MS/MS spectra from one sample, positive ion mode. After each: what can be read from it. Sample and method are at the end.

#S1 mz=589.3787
277.1823 ... 100 <C14H29O3S+>;
221.1199 ... 60 <C10H21O3S+>;
207.1042 ... 45 <C9H19O3S+>;
193.0897 ... 44 <C8H17O3S+>;
179.0728 ... 29 <C7H15O3S+>;
97.1011 ... 21 <C7H13+>;
111.1164 ... 19 <C8H15+>;
278.1851 ... 17;
125.1316 ... 17 <C9H17+>;
295.1965 ... 16;
165.0558 ... 15;
139.1483 ... 11 <C10H19+>;
235.1332 ... 10 <C14H19O3+>;
208.1052 ... 7;
99.1155 ... 7 <C7H15+>;
113.1311 ... 6 <C8H17+>;
225.1114 ... 5 <C12H17O4+>;
194.0968 ... 5;
85.0976 ... 5;
195.2087 ... 5;
222.1241 ... 4;
197.0864 ... 4;
279.1664 ... 4;
126.1336 ... 4;
236.1430 ... 4
Assignment: Composition C28H61O8S2+; not identified further. Confidence 0.96. It comes off at 287 s.

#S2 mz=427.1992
225.0062 ... 100 <C6H9O7S+>;
287.0437 ... 46 <C8H15O9S+>;
107.0695 ... 38 <C4H11O3+>;
145.0516 ... 17;
247.2281 ... 15 <C14H31O3+>;
269.0375 ... 11;
226.0094 ... 9;
288.0491 ... 8;
89.0563 ... 7;
143.0346 ... 6 <C6H7O4+>;
227.0019 ... 6 <C9H7O5S+>;
108.0742 ... 4
Assignment: Likely formula C18H34O9S ([M+H]+, ion C18H35O9S+). Likely class: Fatty Acyls. Confidence 0.96. It comes off at 304 s.
Ranked candidates for C18H34O9S [M+H]+: CCCCCCCCCCOCCOCCOC(=O)CC(C(=O)O)S(=O)(=O)O (in silico), p=0.09; CCCCCCCCCCOCCOCCOC(=O)C(CC(=O)O)S(=O)(=O)O (in silico), p=0.09; other, p=0.82

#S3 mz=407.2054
327.2477 ... 100 <C17H36NaO4+ (SO3 lost)>;
407.2044 ... 16 <C17H36NaO7S+ (precursor)>;
328.2524 ... 16
Assignment: Likely formula C17H36O7S ([M+Na]+, ion C17H36NaO7S+). Likely class: Organic sulfuric acids and derivatives. Confidence 0.93. It comes off at 330 s.
Ranked candidates for C17H36O7S [M+Na]+: 2-[2-(2-undecoxyethoxy)ethoxy]ethyl hydrogen sulfate, CCCCCCCCCCCOCCOCCOCCOS(=O)(=O)O, p=0.45; other, p=0.55

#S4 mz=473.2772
393.3199 ... 100 <C21H45O6+ (SO3 lost)>;
394.3158 ... 28;
473.2718 ... 22 <C21H45O9S+ (precursor)>;
239.1453 ... 18 <C14H23OS+>;
133.0845 ... 15 <C6H13O3+>;
89.0576 ... 10;
395.3236 ... 7;
177.1081 ... 6;
243.2382 ... 5
Assignment: Composition C21H45O9S+; not identified further. Another ion of the same compound would help confirm this. Confidence 0.91. It comes off at 342 s.

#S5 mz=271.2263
253.2141 ... 100 <C16H29O2+ (H2O lost)>;
271.2249 ... 47 <C16H31O3+ (precursor)>;
137.1317 ... 20 <C10H17+>;
236.2029 ... 20;
97.0657 ... 19 <C6H9O+>;
171.1359 ... 15;
137.0957 ... 14 <C9H13O+>;
119.0848 ... 14 <C9H11+>;
110.1032 ... 14;
115.0760 ... 12 <C6H11O2+>;
135.0861 ... 12;
167.1429 ... 11 <C11H19O+>;
224.2040 ... 11;
235.2008 ... 11;
151.1481 ... 11 <C11H19+>;
161.1234 ... 11;
150.1321 ... 11;
252.2067 ... 10;
111.1142 ... 10;
163.1456 ... 9;
90.0540 ... 9;
95.0813 ... 9;
254.2104 ... 9;
254.8499 ... 8;
196.1078 ... 8;
209.1835 ... 8;
193.1600 ... 7;
207.2159 ... 7
Assignment: Likely formula C16H30O3 ([M+H]+, ion C16H31O3+). Confidence 0.90. It comes off at 353 s.
Ranked candidates for C16H30O3 [M+H]+: 8-Oxohexadecanoic acid, CCCCCCCCC(=O)CCCCCCC(=O)O, p=0.04; 15-oxo-hexadecanoic acid, CC(=O)CCCCCCCCCCCCCC(=O)O, p=0.03; 3-dodecyl-5-hydroxyoxolan-2-one, CCCCCCCCCCCCC1CC(O)OC1=O, p=0.03; other, p=0.90

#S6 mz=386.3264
386.3278 ... 100 <C22H44NO4+ (precursor)>;
104.0708 ... 59 <C4H10NO2+>;
368.3166 ... 7 <C22H42NO3+ (H2O lost)>;
89.0606 ... 6;
122.1061 ... 5;
168.1189 ... 5;
309.2390 ... 4;
369.2467 ... 4;
291.2345 ... 4;
207.1260 ... 4;
122.0789 ... 4;
272.2549 ... 4;
227.1628 ... 4 <C13H23O3+>;
349.2660 ... 4;
239.1741 ... 3;
151.1190 ... 3;
384.3168 ... 3;
260.2088 ... 3;
363.2345 ... 3;
189.1579 ... 3;
193.1652 ... 3;
343.1430 ... 3;
311.1432 ... 3;
85.0285 ... 3 <C4H5O2+>;
155.1087 ... 3;
176.1537 ... 3;
369.3172 ... 3;
370.3383 ... 3
Assignment: Composition C22H44NO4+; not identified further. Confidence 0.90. It comes off at 369 s.

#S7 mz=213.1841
195.1756 ... 100 <C13H23O+ (H2O lost)>;
171.1388 ... 54 <C10H19O2+ (C3H6 lost)>;
177.1643 ... 52 <C13H21+ (2 H2O lost)>;
213.1843 ... 43 <C13H25O2+ (precursor)>;
95.0864 ... 40 <C7H11+>;
97.0647 ... 37 <C6H9O+>;
181.1228 ... 26;
135.1197 ... 24;
125.0963 ... 22 <C8H13O+ (C5H12O lost)>;
111.1187 ... 21;
119.0860 ... 21;
143.1069 ... 19 <C8H15O2+ (C5H10 lost)>;
149.0594 ... 18;
176.1508 ... 15;
173.1571 ... 15;
196.1705 ... 14;
194.1196 ... 13;
177.2065 ... 6;
129.1235 ... 5
Assignment: Likely formula C13H24O2 ([M+H]+, ion C13H25O2+). Likely class: Lactones. Confidence 0.96. It comes off at 373 s.
Ranked candidates for C13H24O2 [M+H]+: delta-Tridecalactone, CCCCCCCCC1CCCC(=O)O1, p=0.07; 9-pentyloxonan-2-one, CCCCCC1CCCCCCC(=O)O1, p=0.04; other, p=0.89

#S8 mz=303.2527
285.2438 ... 100 <C17H33O3+ (H2O lost)>;
211.2054 ... 95 <C14H27O+ (C3H8O3 lost)>;
286.2485 ... 18;
212.2077 ... 13;
95.0847 ... 11 <C7H11+>;
229.2156 ... 7 <C14H29O2+ (C3H6O2 lost)>;
111.1150 ... 6;
123.1174 ... 6 <C9H15+>;
85.1013 ... 5 <C6H13+>
Assignment: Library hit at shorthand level: MG 14:0 | C17H34O4 | [M+H]+. (monoacylglycerol). It comes off at 393 s.

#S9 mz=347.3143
151.0970 ... 100 <C6H15O4+>;
347.3121 ... 53 <C20H43O4+ (precursor)>;
89.0592 ... 30;
133.0853 ... 19;
152.0961 ... 14;
107.0666 ... 12;
197.2294 ... 9;
345.2052 ... 8;
269.2444 ... 8;
241.2299 ... 7;
219.2170 ... 7;
285.2798 ... 6 <C18H37O2+ (C2H6O2 lost)>;
97.1015 ... 6 <C7H13+>;
270.2475 ... 6;
90.0600 ... 5;
99.0791 ... 5 <C6H11O+>;
113.1329 ... 5 <C8H17+>;
345.3238 ... 4
Assignment: Likely formula C20H42O4 ([M+H]+, ion C20H43O4+). Likely class: Organooxygen compounds. Confidence 0.94. It comes off at 402 s.
Ranked candidates for C20H42O4 [M+H]+: 2-[2-(2-tetradecoxyethoxy)ethoxy]ethanol, CCCCCCCCCCCCCCOCCOCCOCCO, p=0.38; 2-[2-(2-tetradecan-5-yloxyethoxy)ethoxy]ethanol, CCCCCCCCCC(CCCC)OCCOCCOCCO, p=0.03; 2-[2-(2-tetradecan-7-yloxyethoxy)ethoxy]ethanol, CCCCCCCC(CCCCCC)OCCOCCOCCO, p=0.03; other, p=0.56

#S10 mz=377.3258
377.3257 ... 100 <C21H45O5+ (precursor)>;
195.1226 ... 83 <C8H19O5+>;
89.0596 ... 28;
133.0832 ... 26;
177.1093 ... 22;
255.2302 ... 13;
149.1377 ... 11;
173.1373 ... 9;
271.2572 ... 9;
215.1734 ... 8;
110.0662 ... 8;
99.1177 ... 8 <C7H15+>;
167.0867 ... 8;
187.1469 ... 8 <C14H19+>;
315.2905 ... 8 <C19H39O3+ (C2H6O2 lost)>;
196.1221 ... 7;
115.0877 ... 6;
357.2774 ... 6;
288.2733 ... 6;
321.2388 ... 6;
97.0972 ... 6;
346.2454 ... 5;
227.2405 ... 4;
337.2574 ... 4;
368.3413 ... 4;
195.2461 ... 4
Assignment: Likely formula C21H44O5 ([M+H]+, ion C21H45O5+). Likely class: Organooxygen compounds. Confidence 0.97. It comes off at 425 s.
Ranked candidates for C21H44O5 [M+H]+: 2-[2-[2-(2-tridecoxyethoxy)ethoxy]ethoxy]ethanol, CCCCCCCCCCCCCOCCOCCOCCOCCO, p=0.37; 1-[2-[2-[2-(2-pentoxyethoxy)ethoxy]ethoxy]ethoxy]octane, CCCCCCCCOCCOCCOCCOCCOCCCCC, p=0.05; 1-[2-[2-[2-(2-hexoxyethoxy)ethoxy]ethoxy]ethoxy]heptane, CCCCCCCOCCOCCOCCOCCOCCCCCC, p=0.04; 2-[2-[2-(2-tridecan-6-yloxyethoxy)ethoxy]ethoxy]ethanol, CCCCCCCC(CCCCC)OCCOCCOCCOCCO, p=0.04; other, p=0.50

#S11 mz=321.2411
321.2393 ... 100 <C18H34NaO3+ (precursor)>;
277.2126 ... 28 <C16H30NaO2+ (C2H4O lost)>;
151.1092 ... 10 <C8H16NaO+>;
95.0848 ... 7 <C7H11+>;
217.1312 ... 6;
259.2026 ... 6 <C16H28NaO+ (C2H6O2 lost)>;
99.0800 ... 5 <C6H11O+>;
175.1543 ... 5;
319.2278 ... 5;
259.1207 ... 4;
263.2410 ... 4;
173.1352 ... 4;
244.2062 ... 4;
119.0855 ... 3 <C9H11+>;
225.1906 ... 3;
305.2517 ... 3;
123.1150 ... 3;
281.2502 ... 3;
319.2657 ... 3;
217.2009 ... 3;
144.0872 ... 3;
152.1099 ... 3;
140.8725 ... 3;
211.1797 ... 3;
319.1735 ... 3;
281.2340 ... 3;
163.1552 ... 2;
221.2394 ... 2
Assignment: Composition C18H34NaO3+; not identified further. Another ion of the same compound would help confirm this. Confidence 0.93. It comes off at 439 s.

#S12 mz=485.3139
405.3564 ... 100 <C23H49O5+ (SO3 lost)>;
195.1222 ... 21 <C8H19O5+>;
406.3592 ... 20;
225.2193 ... 10 <C15H29O+>;
243.2310 ... 8 <C15H31O2+>;
407.3617 ... 5;
196.1256 ... 5;
107.0681 ... 4;
133.0869 ... 4 <C6H13O3+>
Assignment: Likely formula C23H48O8S ([M+H]+, ion C23H49O8S+). Likely class: Organic sulfuric acids and derivatives. Confidence 0.96. It comes off at 442 s.
Ranked candidates for C23H48O8S [M+H]+: CCCCCCCCCCCCCCCOCCOCCOCCOCCOS(=O)(=O)O, p=0.52; other, p=0.48

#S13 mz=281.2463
263.2383 ... 100 <C18H31O+ (H2O lost)>;
245.2266 ... 77 <C18H29+ (2 H2O lost)>;
175.1458 ... 39;
95.0844 ... 24 <C7H11+>;
97.0987 ... 24;
264.2407 ... 20;
111.1163 ... 19 <C8H15+>;
189.1631 ... 17;
109.1033 ... 15;
123.0723 ... 14;
221.1899 ... 14 <C15H25O+ (C3H8O lost)>;
165.1260 ... 14 <C11H17O+>;
147.1140 ... 13;
185.1577 ... 12;
197.1573 ... 12;
124.0846 ... 12;
154.1694 ... 10;
151.1497 ... 10;
121.1001 ... 9 <C9H13+>;
149.1345 ... 8;
133.1013 ... 8 <C10H13+>;
191.1703 ... 8;
179.1777 ... 8 <C13H23+>;
207.1693 ... 8;
136.1240 ... 8;
161.1316 ... 8;
139.1154 ... 8;
83.0886 ... 7
Assignment: Composition C18H33O2+; not identified further. Confidence 1.00. It comes off at 445 s.

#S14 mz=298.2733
257.2488 ... 100 <C16H33O2+ (C2H3N lost)>;
239.2381 ... 49 <C16H31O+ (C2H5NO lost)>;
275.2584 ... 18;
258.2527 ... 15;
109.1024 ... 5;
240.2406 ... 5;
95.0858 ... 5 <C7H11+>
Assignment: Composition C18H36NO2+; not identified further. Confidence 0.95. It comes off at 459 s.

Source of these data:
Organism or sample type: Homo sapiens
MS platform: maXis
Preparation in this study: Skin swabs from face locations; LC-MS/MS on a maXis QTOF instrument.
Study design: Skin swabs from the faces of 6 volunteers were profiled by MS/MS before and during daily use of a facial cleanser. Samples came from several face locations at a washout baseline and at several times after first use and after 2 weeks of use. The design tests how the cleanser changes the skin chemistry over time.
Time: day 1, 4 hours after first use
Treatment: Colgate facial cleanser
Material: facial skin swab
Data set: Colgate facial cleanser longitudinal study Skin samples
